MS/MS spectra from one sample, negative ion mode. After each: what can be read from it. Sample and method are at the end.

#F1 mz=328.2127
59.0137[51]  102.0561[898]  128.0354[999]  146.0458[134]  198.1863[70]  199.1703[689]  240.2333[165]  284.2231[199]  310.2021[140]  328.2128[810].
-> Composition C17H30NO5-; not identified further. CE 27.5.

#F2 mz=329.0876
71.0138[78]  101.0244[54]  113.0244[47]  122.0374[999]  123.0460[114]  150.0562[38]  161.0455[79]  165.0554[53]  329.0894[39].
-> Likely formula C14H18O9 ([M-H]-, ion C14H17O9-). CE 27.5.

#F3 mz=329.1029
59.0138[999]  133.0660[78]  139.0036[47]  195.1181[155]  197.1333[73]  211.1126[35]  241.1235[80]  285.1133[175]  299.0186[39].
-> Tentative composition C18H17O6-. CE 27.5.

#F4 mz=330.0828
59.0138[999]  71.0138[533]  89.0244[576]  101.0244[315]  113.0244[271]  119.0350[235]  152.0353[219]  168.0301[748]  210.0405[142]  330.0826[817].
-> Likely formula C13H17NO9 ([M-H]-, ion C13H16NO9-). CE 27.5.
Chance of each structure for C13H17NO9 [M-H]-: O=[N+]([O-])c1ccc(O)c(COC2OC(CO)C(O)C(O)C2O)c1 (in silico) 0.15; other 0.85

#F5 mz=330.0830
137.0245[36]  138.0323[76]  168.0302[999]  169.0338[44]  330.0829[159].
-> Likely formula C13H17NO9 ([M-H]-, ion C13H16NO9-). CE 27.5.

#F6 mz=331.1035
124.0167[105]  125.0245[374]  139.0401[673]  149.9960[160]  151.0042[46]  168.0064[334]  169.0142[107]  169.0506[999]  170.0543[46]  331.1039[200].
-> Likely formula C14H20O9 ([M-H]-, ion C14H19O9-). CE 27.5.
Chance of each structure for C14H20O9 [M-H]-: OCCc1cc(O)c(OC2OC(CO)C(O)C(O)C2O)c(O)c1 (in silico) 0.09; OCCc1cc(O)c(O)c(OC2OC(CO)C(O)C(O)C2O)c1 (in silico) 0.04; other 0.87

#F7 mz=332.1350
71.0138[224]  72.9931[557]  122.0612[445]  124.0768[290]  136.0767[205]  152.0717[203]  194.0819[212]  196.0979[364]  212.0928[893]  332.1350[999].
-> Likely formula C14H23NO8 ([M-H]-, ion C14H22NO8-). CE 27.5.

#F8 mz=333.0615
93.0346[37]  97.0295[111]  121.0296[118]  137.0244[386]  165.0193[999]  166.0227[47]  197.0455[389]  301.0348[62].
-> Likely formula C16H14O8 ([M-H]-, ion C16H13O8-). CE 27.5.
Chance of each structure for C16H14O8 [M-H]-: jaboticabin, COC(=O)Cc1c(O)cc(O)cc1OC(=O)c1ccc(O)c(O)c1 0.41; other 0.59

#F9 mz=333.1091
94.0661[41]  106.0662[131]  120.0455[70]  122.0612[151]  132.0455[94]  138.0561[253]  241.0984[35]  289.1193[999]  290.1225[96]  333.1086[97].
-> Composition C16H17N2O6-; not identified further. CE 27.5.

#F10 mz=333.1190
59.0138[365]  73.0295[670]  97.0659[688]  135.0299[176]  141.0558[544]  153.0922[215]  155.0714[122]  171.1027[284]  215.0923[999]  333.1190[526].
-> Tentative composition C14H21O9-. CE 27.5.

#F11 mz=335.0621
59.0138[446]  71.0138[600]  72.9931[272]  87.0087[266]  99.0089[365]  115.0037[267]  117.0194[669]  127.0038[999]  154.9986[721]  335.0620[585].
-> Likely formula C12H16O11 ([M-H]-, ion C12H15O11-). CE 27.5.

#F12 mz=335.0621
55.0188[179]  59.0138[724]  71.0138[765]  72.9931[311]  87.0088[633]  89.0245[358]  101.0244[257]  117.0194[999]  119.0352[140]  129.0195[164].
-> Likely formula C12H16O11 ([M-H]-, ion C12H15O11-). CE 27.5.

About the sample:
Study organism: Euonymus alatus
Acquired on: Q Exactive
Study: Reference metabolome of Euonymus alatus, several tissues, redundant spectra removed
